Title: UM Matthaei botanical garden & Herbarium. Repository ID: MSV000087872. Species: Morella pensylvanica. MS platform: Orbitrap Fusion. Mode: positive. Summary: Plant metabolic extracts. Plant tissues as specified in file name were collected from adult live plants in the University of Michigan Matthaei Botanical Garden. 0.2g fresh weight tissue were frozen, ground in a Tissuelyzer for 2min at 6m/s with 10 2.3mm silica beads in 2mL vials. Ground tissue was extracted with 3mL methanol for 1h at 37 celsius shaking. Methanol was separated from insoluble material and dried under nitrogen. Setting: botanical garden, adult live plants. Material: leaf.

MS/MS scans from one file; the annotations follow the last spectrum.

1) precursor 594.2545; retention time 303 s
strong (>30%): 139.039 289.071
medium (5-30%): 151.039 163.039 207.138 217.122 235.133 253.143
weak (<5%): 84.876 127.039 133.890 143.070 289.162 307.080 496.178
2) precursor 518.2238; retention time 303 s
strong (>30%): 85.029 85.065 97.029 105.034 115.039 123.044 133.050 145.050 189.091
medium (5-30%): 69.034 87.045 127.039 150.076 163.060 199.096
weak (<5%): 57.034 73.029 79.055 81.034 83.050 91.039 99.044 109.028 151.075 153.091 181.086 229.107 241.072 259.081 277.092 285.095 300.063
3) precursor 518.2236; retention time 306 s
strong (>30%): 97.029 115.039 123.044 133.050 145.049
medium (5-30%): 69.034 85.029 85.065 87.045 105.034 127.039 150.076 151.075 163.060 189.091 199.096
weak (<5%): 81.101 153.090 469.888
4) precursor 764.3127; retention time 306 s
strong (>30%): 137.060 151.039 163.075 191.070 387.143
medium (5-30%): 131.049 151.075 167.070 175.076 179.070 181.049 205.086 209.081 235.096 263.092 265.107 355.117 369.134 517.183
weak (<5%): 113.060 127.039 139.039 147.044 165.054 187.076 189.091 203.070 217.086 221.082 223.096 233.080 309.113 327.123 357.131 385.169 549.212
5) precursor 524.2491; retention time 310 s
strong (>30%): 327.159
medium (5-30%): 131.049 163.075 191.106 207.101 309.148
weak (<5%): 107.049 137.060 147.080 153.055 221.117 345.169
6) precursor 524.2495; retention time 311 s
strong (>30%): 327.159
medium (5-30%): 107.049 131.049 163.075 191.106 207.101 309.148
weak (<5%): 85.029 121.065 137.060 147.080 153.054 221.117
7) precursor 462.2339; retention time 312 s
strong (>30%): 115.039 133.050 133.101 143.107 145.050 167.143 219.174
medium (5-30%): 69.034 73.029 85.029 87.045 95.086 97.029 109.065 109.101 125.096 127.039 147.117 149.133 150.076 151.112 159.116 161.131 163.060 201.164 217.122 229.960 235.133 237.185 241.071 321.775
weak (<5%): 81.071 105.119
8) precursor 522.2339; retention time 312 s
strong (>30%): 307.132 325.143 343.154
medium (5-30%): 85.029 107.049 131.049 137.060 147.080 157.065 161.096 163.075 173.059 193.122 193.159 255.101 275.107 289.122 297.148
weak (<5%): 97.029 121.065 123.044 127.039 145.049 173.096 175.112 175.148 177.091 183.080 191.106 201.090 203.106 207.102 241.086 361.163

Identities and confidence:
1 (594.2545): Ion C29H40NO12+, likely [M+NH4]+ of C29H36O12; structure open.
Fragment ions: 307.080 C15H15O7+ | 289.071 C15H13O6+ | 253.143 C14H21O4+ | 235.133 C14H19O3+ | 217.122 C14H17O2+ | 207.138 C13H19O2+ | 163.039 C9H7O3+ | 151.039 C8H7O3+ | 143.070 C7H11O3+ | 139.039 C7H7O3+
2 (518.2238): Ion C23H36NO12+, likely [M+NH4]+ of C23H32O12; structure open. Class: Fatty Acyls.
Fragment ions: 199.096 C10H15O4+ | 189.091 C12H13O2+ | 163.060 C6H11O5+ | 150.076 C5H12NO4+ | 145.050 C6H9O4+ | 133.050 C5H9O4+ | 127.039 C6H7O3+ | 123.044 C7H7O2+ | 115.039 C5H7O3+ | 105.034 C7H5O+ | 97.029 C5H5O2+ | 87.045 C4H7O2+ | 85.065 C5H9O+ | 85.029 C4H5O2+ | 73.029 C3H5O2+ | 69.034 C4H5O+ | 57.034 C3H5O+
3 (518.2236): Ion C23H36NO12+, likely [M+NH4]+ of C23H32O12; structure open.
Fragment ions: 199.096 C10H15O4+ | 189.091 C12H13O2+ | 163.060 C6H11O5+ | 153.090 C9H13O2+ | 151.075 C9H11O2+ | 150.076 C5H12NO4+ | 145.049 C6H9O4+ | 133.050 C5H9O4+ | 127.039 C6H7O3+ | 123.044 C7H7O2+ | 115.039 C5H7O3+ | 105.034 C7H5O+ | 97.029 C5H5O2+ | 87.045 C4H7O2+ | 85.065 C5H9O+ | 85.029 C4H5O2+ | 69.034 C4H5O+
4 (764.3127): Ion C37H50NO16+, likely [M+NH4]+ of C37H46O16; structure open. Class: Lignan glycosides.
Fragment ions: 387.143 C21H23O7+ | 369.134 C21H21O6+ | 355.117 C20H19O6+ | 327.123 C19H19O5+ | 265.107 C14H17O5+ | 263.092 C14H15O5+ | 235.096 C13H15O4+ | 233.080 C13H13O4+ | 217.086 C13H13O3+ | 209.081 C11H13O4+ | 205.086 C12H13O3+ | 203.070 C12H11O3+ | 191.070 C11H11O3+ | 187.076 C12H11O2+ | 181.049 C9H9O4+ | 179.070 C10H11O3+ | 175.076 C11H11O2+ | 167.070 C9H11O3+ | 163.075 C10H11O2+ | 151.075 C9H11O2+ | 151.039 C8H7O3+ | 137.060 C8H9O2+ | 131.049 C9H7O+ | 113.060 C6H9O2+
5 (524.2491): Level 3: related to the [M+NH4]+ ion of Hirsutanonol5-O-glucoside, O=C(CCc1ccc(O)c(O)c1)CC(CCc1ccc(O)c(O)c1)OC1OC(CO)C(O)C(O)C1O, with +CH2 -O (-1.9793 Da). 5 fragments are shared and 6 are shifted. Ion C26H38NO10+, neutral C26H34O10. Treat the relationship as a lead only.
Fragment ions: 345.169 C20H25O5+ (C6H13NO5 lost) | 327.159 C20H23O4+ (C6H15NO6 lost) | 207.101 C12H15O3+ | 191.106 C12H15O2+ | 163.075 C10H11O2+ | 147.080 C10H11O+ | 137.060 C8H9O2+ | 131.049 C9H7O+
6 (524.2495): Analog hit: Hirsutanonol5-O-glucoside | O=C(CCc1ccc(O)c(O)c1)CC(CCc1ccc(O)c(O)c1)OC1OC(CO)C(O)C(O)C1O | [M+NH4]+ | delta -1.9793 | +CH2 -O. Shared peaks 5, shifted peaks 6. So [M+NH4]+ of C26H34O10. The scaffold is a hypothesis.
Fragment ions: 327.159 C20H23O4+ (C6H15NO6 lost) | 207.101 C12H15O3+ | 191.106 C12H15O2+ | 163.075 C10H11O2+ | 147.080 C10H11O+ | 137.060 C8H9O2+ | 131.049 C9H7O+ | 121.065 C8H9O+ | 85.029 C4H5O2+
7 (462.2339): Ion C21H36NO10+, likely [M+NH4]+ of C21H32O10; structure open.
Fragment ions: 241.071 C11H13O6+ | 237.185 C15H25O2+ | 235.133 C14H19O3+ | 219.174 C15H23O+ | 217.122 C14H17O2+ | 201.164 C15H21+ | 167.143 C11H19O+ | 163.060 C6H11O5+ | 159.116 C12H15+ | 151.112 C10H15O+ | 150.076 C5H12NO4+ | 149.133 C11H17+ | 147.117 C11H15+ | 145.050 C6H9O4+ | 143.107 C8H15O2+ | 133.101 C10H13+ | 133.050 C5H9O4+ | 127.039 C6H7O3+ | 125.096 C8H13O+ | 115.039 C5H7O3+ | 109.101 C8H13+ | 109.065 C7H9O+ | 97.029 C5H5O2+ | 95.086 C7H11+ | 87.045 C4H7O2+ | 85.029 C4H5O2+ | 81.071 C6H9+ | 73.029 C3H5O2+ | 69.034 C4H5O+
Ranked candidates for C21H32O10 [M+NH4]+: CC(C)c1ccc(COC2OC(COC3OCC(O)(CO)C3O)C(O)C(O)C2O)cc1 (in silico), p=0.13 | CC(C)c1ccc(COC2OC(COC3OCC(O)C(O)C3O)C(O)C(O)C2O)cc1, p=0.09 | other, p=0.78
8 (522.2339): Ion C26H36NO10+, likely [M+NH4]+ of C26H32O10; structure open. Class: Lignan glycosides.
Fragment ions: 343.154 C20H23O5+ (C6H13NO5 lost) | 325.143 C20H21O4+ (C6H15NO6 lost) | 297.148 C19H21O3+ | 275.107 C19H15O2+ | 255.101 C16H15O3+ | 193.159 C13H21O+ | 193.122 C12H17O2+ | 175.112 C12H15O+ | 173.059 C11H9O2+ | 163.075 C10H11O2+ | 161.096 C11H13O+ | 157.065 C11H9O+ | 147.080 C10H11O+ | 145.049 C6H9O4+ | 137.060 C8H9O2+ | 131.049 C9H7O+ | 107.049 C7H7O+ | 85.029 C4H5O2+
